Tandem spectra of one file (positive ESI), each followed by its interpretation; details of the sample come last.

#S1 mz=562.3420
59.0495=89 C3H7O+
87.0439=123 C4H7O2+
89.0595=490 C4H9O2+
103.0387=999 C4H7O3+
103.0752=49 C5H11O2+
117.0543=66 C5H9O3+
131.0699=41 C6H11O3+
133.0855=308 C6H13O3+
147.0650=98 C6H11O4+
177.1120=62 C8H17O4+
191.0909=32
545.3157=127 C24H49O13+
562.3429=382 precursor
Best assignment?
C24H52NO13+; most likely C24H48O13 as [M+NH4]+. No structure assigned. Class: Carboxylic acids and derivatives. (p = 0.98). RT 3.9 min.
Possible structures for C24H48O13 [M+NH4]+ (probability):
  CCOC(=O)COCCOCCOCCOCCOCCOCCOCCOCCOCCOCCO (in silico), p=19%
  COC(=O)CCOCCOCCOCCOCCOCCOCCOCCOCCOCCOCCO, p=3%
  something else, p=78%

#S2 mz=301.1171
227.0818=73 C13H11N2O2+
227.1173=121 C14H15N2O+
240.0884=51
241.0968=58 C14H13N2O2+
255.1121=999 C15H15N2O2+
257.1279=45 C15H17N2O2+
283.1066=124 C16H15N2O3+
301.1169=341 precursor
Identity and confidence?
C16H17N2O4+; most likely C16H16N2O4 as [M+H]+. No structure assigned. (p = 0.84). RT 3.9 min.
Possible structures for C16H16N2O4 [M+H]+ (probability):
  C=CC1=C(C)C(=CC2=C(C)C(=CCC(=O)O)C(=O)N2)NC1=O (in silico), p=5%
  C=CC1=C(C)C(=O)NC1=CC1=C(C)C(=CCC(=O)O)C(=O)N1 (in silico), p=5%
  something else, p=90%

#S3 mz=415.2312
81.0699=197 C6H9+
93.0698=209 C7H9+
95.0854=196 C7H11+
107.0854=138 C8H11+
121.1009=426 C9H13+
123.0804=103 C8H11O+
135.1164=144 C10H15+
139.0387=343 C7H7O3+
145.1008=106 C11H13+
151.0751=96 C9H11O2+
163.1112=139 C11H15O+
167.0702=127 C9H11O3+
179.0698=844 C10H11O3+
181.0855=422 C10H13O3+
207.0648=258 C11H11O4+
223.0962=851 C12H15O4+
305.1738=110 C18H25O4+
343.1888=211 C21H27O4+
361.2002=999 C21H29O5+
379.2106=920 C21H31O6+
397.2212=805 C21H33O7+
415.2325=720 precursor
What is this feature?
The ion is C21H35O8+. (p = 0.96). RT 3.9 min.

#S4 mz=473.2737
70.0653=813 C4H8N+
120.0805=42 C8H10N+
183.1487=31
217.1332=183 C13H17N2O+
229.1542=999 C11H21N2O3+
245.1279=71 C14H17N2O2+
473.2755=366 precursor
Annotation?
The ion is C25H37N4O5+. Class: Polypeptides. (p = 0.94). RT 4.0 min.

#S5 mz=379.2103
93.0697=149 C7H9+
95.0853=98 C7H11+
107.0853=126 C8H11+
121.1009=129 C9H13+
133.1008=129 C10H13+
135.1164=190 C10H15+
139.0386=91
163.1115=79 C11H15O+
167.0699=686 C9H11O3+
171.1163=74 C13H15+
179.0696=115 C10H11O3+
181.0854=270 C10H13O3+
189.1269=90
195.0647=163 C10H11O4+
209.0803=75 C11H13O4+
287.1634=95
305.1735=352
323.1846=116
325.1792=79 C21H25O3+
343.1898=209 C21H27O4+
361.2000=817 C21H29O5+
379.2089=999 precursor
What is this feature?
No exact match. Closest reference: FA 18:2;O3 ([M+H-2H2O]+ 293.2111), shifted by +86.0004 (+C3H2O3). (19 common, 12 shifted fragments) Ion formula C21H31O6+. The link is tentative. Co-elutes with S3, which gives this ion as a fragment: possibly formed in the source. RT 4.0 min.

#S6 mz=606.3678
59.0495=112 C3H7O+
87.0439=161 C4H7O2+
89.0595=536 C4H9O2+
101.0594=32
103.0387=999 C4H7O3+
103.0750=46 C5H11O2+
117.0544=61 C5H9O3+
131.0698=44 C6H11O3+
133.0855=361 C6H13O3+
147.0648=110 C6H11O4+
177.1119=62 C8H17O4+
589.3415=75 C26H53O14+
606.3682=290 precursor
What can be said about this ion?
C26H56NO14+; most likely C26H52O14 as [M+NH4]+. No structure assigned. (p = 0.98). RT 4.0 min.
Possible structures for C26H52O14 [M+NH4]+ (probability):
  CCOC(=O)COCCOCCOCCOCCOCCOCCOCCOCCOCCOCCOCCO (in silico), p=11%
  COC(=O)CCOCCOCCOCCOCCOCCOCCOCCOCCOCCOCCOCCO, p=6%
  something else, p=83%

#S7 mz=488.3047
59.0494=99 C3H7O+
73.0285=999 C3H5O2+
87.0439=194 C4H7O2+
89.0595=361 C4H9O2+
103.0750=45 C5H11O2+
117.0545=42 C5H9O3+
133.0856=190 C6H13O3+
147.1011=53 C7H15O3+
177.1113=31
205.1060=53 C9H17O5+
339.1766=33
356.2069=90 C18H30NO6+
471.2774=230
488.3058=375 precursor
What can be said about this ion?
The ion is C21H46NO11+. (p = 0.96). RT 4.1 min.
Possible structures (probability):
  CCOC(=O)CCOCCOCCOCCOCCOCCOCCOCCOCCO as [M+NH4]+, p=27%
  OCCOCCOCCOCCOCCOCCOCCOCCOCCOCC1CO1 as [M+NH4]+, p=7%
  NCOCCOCCOCCOCCOCCOCCOCCOCCOCCOCCO as [M+H]+, p=3%
  O=CCCOCCOCCOCCOCCOCCOCCOCCOCCOCCO as [M+NH4]+ (in silico), p=3%
  something else, p=60%

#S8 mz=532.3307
59.0495=173 C3H7O+
73.0286=44 C3H5O2+
87.0439=244 C4H7O2+
89.0595=353 C4H9O2+
101.0593=45 C5H9O2+
103.0387=999 C4H7O3+
103.0750=70 C5H11O2+
117.0544=150 C5H9O3+
131.0699=35
133.0855=183 C6H13O3+
147.0649=95 C6H11O4+
147.1013=55 C7H15O3+
161.0809=31
177.1116=37
515.3050=180 C23H47O12+
532.3354=382 precursor
What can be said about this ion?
C23H50NO12+; most likely C23H46O12 as [M+NH4]+. No structure assigned. Class: Carboxylic acids and derivatives. (p = 1.00). RT 4.1 min.

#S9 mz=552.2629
70.0654=228 C4H8N+
84.0443=63 C4H6NO+
86.0964=43 C5H12N+
94.8684=37
115.0869=36
126.0548=400 C6H8NO2+
138.0547=361 C7H8NO2+
140.0681=195
144.0649=52 C6H10NO3+
168.0651=51 C8H10NO3+
171.1441=34
186.0754=151 C8H12NO4+
204.0862=999 C8H14NO5+
229.1927=35
347.9113=33
442.5006=35
552.2702=167 precursor
Best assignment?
The ion is C24H42NO13+. Class: Organooxygen compounds. (p = 0.93). RT 4.1 min.

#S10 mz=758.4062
70.0653=999 C4H8N+
72.0809=52 C4H10N+
120.0805=58 C8H10N+
143.1175=31
171.1124=43 C8H15N2O2+
183.1126=36
199.1072=265 C9H15N2O3+
217.1332=262 C13H17N2O+
227.1022=331 C10H15N2O4+
229.1177=128 C10H17N2O4+
245.1300=83
247.1282=33
268.1646=53 C13H22N3O3+
344.1809=500 C15H26N3O6+
588.3008=39
758.4056=63 precursor
Which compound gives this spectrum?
C37H56N7O10+; most likely C37H55N7O10 as [M+H]+. No structure assigned. Class: Carboxylic acids and derivatives. (p = 0.99). RT 4.1 min.
Possible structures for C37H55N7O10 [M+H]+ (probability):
  CC(NC(=O)C(N)C(C)C)C(=O)N1CCCC1C(=O)NC(Cc1ccccc1)C(=O)N1CCCC1C(=O)NC(CCC(=O)O)C(=O)NC(C(=O)O)C(C)C (in silico), p=19%
  something else, p=81%

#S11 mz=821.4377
70.0653=999 C4H8N+
86.0963=57 C5H12N+
127.0863=142 C6H11N2O+
155.0812=190 C7H11N2O2+
169.1330=880 C9H17N2O+
197.1281=96 C10H17N2O2+
215.1387=675 C10H19N2O3+
272.1596=185 C12H22N3O4+
338.1337=147 C15H20N3O6+
385.2439=162
409.2076=125
437.2021=153
550.2863=116 C26H40N5O8+
607.3035=43 C23H43N8O11+
Which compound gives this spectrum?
C38H61N8O12+; most likely C38H60N8O12 as [M+H]+. No structure assigned. Class: Polypeptides. (p = 0.97). RT 4.1 min.
Possible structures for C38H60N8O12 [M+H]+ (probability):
  CC(C)CC(NC(=O)C(NC(=O)C1CCCN1C(=O)C(CCC(=O)O)NC(=O)C1CCC(=O)N1)C(C)C)C(=O)NCC(=O)N1CCCC1C(=O)NC(C(=O)O)C(C)C (in silico), p=19%
  something else, p=81%

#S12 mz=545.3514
59.0495=135 C3H7O+
87.0439=129 C4H7O2+
89.0595=999 C4H9O2+
101.0595=55 C5H9O2+
103.0751=100 C5H11O2+
133.0856=556 C6H13O3+
147.1012=97 C7H15O3+
177.1117=133 C8H17O4+
191.1273=72 C9H19O4+
545.3538=209 precursor
Which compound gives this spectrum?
The ion is C25H53O12+. Class: Organooxygen compounds. (p = 0.96). RT 4.1 min.

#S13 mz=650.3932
59.0495=86 C3H7O+
87.0439=176 C4H7O2+
89.0596=559 C4H9O2+
101.0596=30
103.0388=999 C4H7O3+
117.0542=44 C5H9O3+
131.0699=53 C6H11O3+
133.0856=343 C6H13O3+
147.0649=95 C6H11O4+
177.1120=67 C8H17O4+
633.3687=36
650.3956=220 precursor
Which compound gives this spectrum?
C28H60NO15+; most likely C28H56O15 as [M+NH4]+. No structure assigned. Class: Carboxylic acids and derivatives. (p = 0.98). RT 4.2 min.
Possible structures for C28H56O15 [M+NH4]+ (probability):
  CCOC(=O)COCCOCCOCCOCCOCCOCCOCCOCCOCCOCCOCCOCCO (in silico), p=6%
  COC(=O)CCOCCOCCOCCOCCOCCOCCOCCOCCOCCOCCOCCOCCO, p=4%
  something else, p=90%

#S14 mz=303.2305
81.0699=129 C6H9+
93.0697=90 C7H9+
95.0853=145 C7H11+
105.0697=173 C8H9+
107.0853=95 C8H11+
109.1009=111 C8H13+
119.0854=361 C9H11+
125.0958=148 C8H13O+
127.1114=130 C8H15O+
133.1008=107 C10H13+
145.1008=287 C11H13+
147.1163=86 C11H15+
155.1066=101 C9H15O2+
157.1010=123 C12H13+
159.1165=184 C12H15+
199.1478=149 C15H19+
211.1481=102
217.1579=138 C15H21O+
267.2108=87 C20H27+
285.1848=97
285.2211=234 C20H29O+
303.2317=999 precursor
Best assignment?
The ion is C20H31O2+. (p = 0.97). RT 4.2 min.

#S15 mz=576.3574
59.0495=149 C3H7O+
87.0439=137 C4H7O2+
89.0596=367 C4H9O2+
101.0595=45 C5H9O2+
103.0387=999 C4H7O3+
103.0751=80 C5H11O2+
117.0543=106 C5H9O3+
133.0856=210 C6H13O3+
147.0648=95 C6H11O4+
147.1012=67 C7H15O3+
559.3304=98 C25H51O13+
576.3582=315 precursor
Best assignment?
C25H54NO13+; most likely C25H50O13 as [M+NH4]+. No structure assigned. (p = 0.99). RT 4.3 min.

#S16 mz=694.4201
59.0495=98 C3H7O+
87.0439=192 C4H7O2+
89.0596=579 C4H9O2+
101.0596=37
103.0387=999 C4H7O3+
103.0750=35
117.0545=43 C5H9O3+
131.0698=50 C6H11O3+
133.0855=330 C6H13O3+
147.0648=97 C6H11O4+
177.1119=65 C8H17O4+
694.4205=177 precursor
Identity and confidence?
C30H64NO16+; most likely C30H60O16 as [M+NH4]+. No structure assigned. Class: Carboxylic acids and derivatives. (p = 0.97). RT 4.3 min.
Possible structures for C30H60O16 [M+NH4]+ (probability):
  CCOC(=O)COCCOCCOCCOCCOCCOCCOCCOCCOCCOCCOCCOCCOCCO (in silico), p=11%
  COCCOCCOCCOCCOCCOCCOCCOCCOCCOCCOCCOCCOCCOCC(=O)OC, p=4%
  something else, p=85%

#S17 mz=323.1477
79.0542=47 C6H7+
81.0700=49 C6H9+
83.0490=63 C5H7O+
95.0489=105 C6H7O+
97.0647=40
119.0490=61 C8H7O+
123.0802=103 C8H11O+
133.0644=32
139.0386=204 C7H7O3+
151.0751=117 C9H11O2+
167.0700=59 C9H11O3+
179.0699=999 C10H11O3+
181.0861=48 C10H13O3+
191.0701=47 C11H11O3+
207.0648=602 C11H11O4+
221.0812=53 C12H13O4+
223.0954=67 C12H15O4+
245.1172=52 C15H17O3+
247.0960=95 C14H15O4+
287.1271=165 C17H19O4+
305.1373=619 C17H21O5+
323.1475=290 precursor
Identity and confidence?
The ion is C17H23O6+. (p = 1.00). RT 4.4 min.

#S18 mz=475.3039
59.0495=23 C3H7O+
69.0699=34 C5H9+
81.0699=23 C6H9+
93.0698=31 C7H9+
95.0858=34 C7H11+
97.0646=161 C6H9O+
107.0851=47 C8H11+
111.0803=23 C7H11O+
115.0751=165 C6H11O2+
121.1009=34 C9H13+
131.0852=26 C10H11+
133.1010=22 C10H13+
145.1008=38 C11H13+
147.1162=24 C11H15+
171.0799=22 C12H11O+
189.0904=32 C12H13O2+
265.1580=32
283.1679=76 C19H23O2+
285.1843=26 C19H25O2+
439.2838=34 C28H39O4+
457.2938=254 C28H41O5+
475.3049=999 precursor
Annotation?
The ion is C28H43O6+. (p = 0.98). RT 4.6 min.

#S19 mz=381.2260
81.0698=58 C6H9+
93.0697=52 C7H9+
95.0855=47 C7H11+
109.1012=40
119.0852=40
121.1009=241 C9H13+
155.0701=55 C8H11O3+
163.1119=42 C11H15O+
167.0700=999 C9H11O3+
171.1169=43 C13H15+
173.1323=45 C13H17+
181.0859=52 C10H13O3+
197.1319=54 C15H17+
209.0805=171 C11H13O4+
225.1111=99 C12H17O4+
237.1123=39
277.1772=43
307.1893=88 C18H27O4+
327.1945=274 C21H27O3+
340.1522=42
345.2043=120 C21H29O4+
363.2151=358 C21H31O5+
Which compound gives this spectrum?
Best ion formula, uncertain: C21H33O6+. (p = 0.87). RT 4.6 min.

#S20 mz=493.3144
79.0542=74 C6H7+
81.0698=157 C6H9+
93.0696=67 C7H9+
95.0853=68 C7H11+
97.0645=467 C6H9O+
99.0802=53 C6H11O+
107.0852=149 C8H11+
109.1009=95 C8H13+
119.0851=47 C9H11+
121.1008=62 C9H13+
125.0957=73 C8H13O+
189.0903=170 C12H13O2+
207.1009=96 C12H15O3+
283.1681=111
299.1628=76
301.1785=163 C19H25O3+
317.1734=53 C19H25O4+
319.1893=99 C19H27O4+
381.2415=80 C25H33O3+
399.2523=64 C25H35O4+
475.3038=77 C28H43O6+
493.3145=999 precursor
What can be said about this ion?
The ion is C28H45O7+. (p = 0.97). RT 4.6 min.

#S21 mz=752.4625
59.0495=111 C3H7O+
87.0439=188 C4H7O2+
89.0596=568 C4H9O2+
101.0597=30
103.0388=999 C4H7O3+
103.0752=42 C5H11O2+
117.0544=62 C5H9O3+
131.0702=52 C6H11O3+
133.0856=309 C6H13O3+
147.0648=98 C6H11O4+
147.1014=36
177.1122=60 C8H17O4+
752.4646=75 precursor
What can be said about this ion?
C33H70NO17+; most likely C33H66O17 as [M+NH4]+. No structure assigned. Class: Carboxylic acids and derivatives. (p = 0.99). RT 4.7 min.

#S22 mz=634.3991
59.0495=206 C3H7O+
87.0439=263 C4H7O2+
89.0596=336 C4H9O2+
101.0594=70 C5H9O2+
103.0387=999 C4H7O3+
103.0751=71 C5H11O2+
117.0542=158 C5H9O3+
131.0699=34
133.0856=193 C6H13O3+
147.0649=86 C6H11O4+
147.1013=47 C7H15O3+
177.1111=37
617.3775=36
634.4005=217 precursor
Best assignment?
C28H60NO14+; most likely C28H56O14 as [M+NH4]+. No structure assigned. Class: Carboxylic acids and derivatives. (p = 0.99). RT 4.7 min.
Possible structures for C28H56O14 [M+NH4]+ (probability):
  CC(C)(C)OC(=O)COCCOCCOCCOCCOCCOCCOCCOCCOCCOCCOCCO, p=34%
  COC(=O)COCCOCCOCCOCCOCCOCCOCCOCCOCCOCCOCCOC(C)C, p=12%
  CCOCCOCCOCCOCCOCCOCCOCCOCCOCCOCCOCCOCCC(=O)OC, p=5%
  something else, p=49%

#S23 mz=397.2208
67.0544=109 C5H7+
81.0698=119 C6H9+
83.0491=98 C5H7O+
93.0696=155 C7H9+
95.0854=174 C7H11+
107.0853=115 C8H11+
109.1010=495 C8H13+
121.1010=212 C9H13+
123.0802=108 C8H11O+
139.0385=366 C7H7O3+
163.1112=122 C11H15O+
167.0696=124 C9H11O3+
179.0698=552 C10H11O3+
181.0857=347 C10H13O3+
207.0653=186 C11H11O4+
207.1011=280 C12H15O3+
209.0803=392 C11H13O4+
223.0960=516 C12H15O4+
343.1900=239 C21H27O4+
361.2002=815 C21H29O5+
379.2106=999 C21H31O6+
397.2235=684 precursor
Which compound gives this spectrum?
The ion is C21H33O7+. (p = 0.99). RT 4.7 min.

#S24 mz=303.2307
81.0698=88 C6H9+
95.0853=131 C7H11+
99.0802=190 C6H11O+
105.0696=151 C8H9+
107.0852=139 C8H11+
109.1010=111 C8H13+
113.0958=105 C7H13O+
119.0852=271 C9H11+
125.0957=456 C8H13O+
127.1114=144 C8H15O+
133.1007=102 C10H13+
145.1007=456 C11H13+
157.1007=104 C12H13+
159.1165=139 C12H15+
187.1474=170 C14H19+
193.1582=119 C13H21O+
199.1476=273 C15H19+
217.1586=173 C15H21O+
267.2097=125 C20H27+
285.1847=88
285.2202=402 C20H29O+
303.2307=999 precursor
Which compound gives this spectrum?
The ion is C20H31O2+. (p = 1.00). RT 4.8 min.

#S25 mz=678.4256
59.0495=216 C3H7O+
87.0440=291 C4H7O2+
89.0596=366 C4H9O2+
101.0595=54 C5H9O2+
103.0387=999 C4H7O3+
103.0750=71 C5H11O2+
117.0543=170 C5H9O3+
133.0855=190 C6H13O3+
147.0649=76 C6H11O4+
147.1010=41 C7H15O3+
177.1118=35
678.4272=168 precursor
Identity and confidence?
C30H64NO15+; most likely C30H60O15 as [M+NH4]+. No structure assigned. Class: Carboxylic acids and derivatives. (p = 0.99). RT 4.8 min.
Possible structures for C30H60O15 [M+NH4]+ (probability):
  CC(C)(C)OC(=O)COCCOCCOCCOCCOCCOCCOCCOCCOCCOCCOCCOCCO, p=16%
  COC(=O)COCCOCCOCCOCCOCCOCCOCCOCCOCCOCCOCCOCCOC(C)C, p=8%
  something else, p=76%

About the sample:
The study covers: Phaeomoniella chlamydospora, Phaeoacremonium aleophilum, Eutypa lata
Instrument: Q Exactive
Sample metadata: material: fungal culture extract
Study: Fungal Siderophores
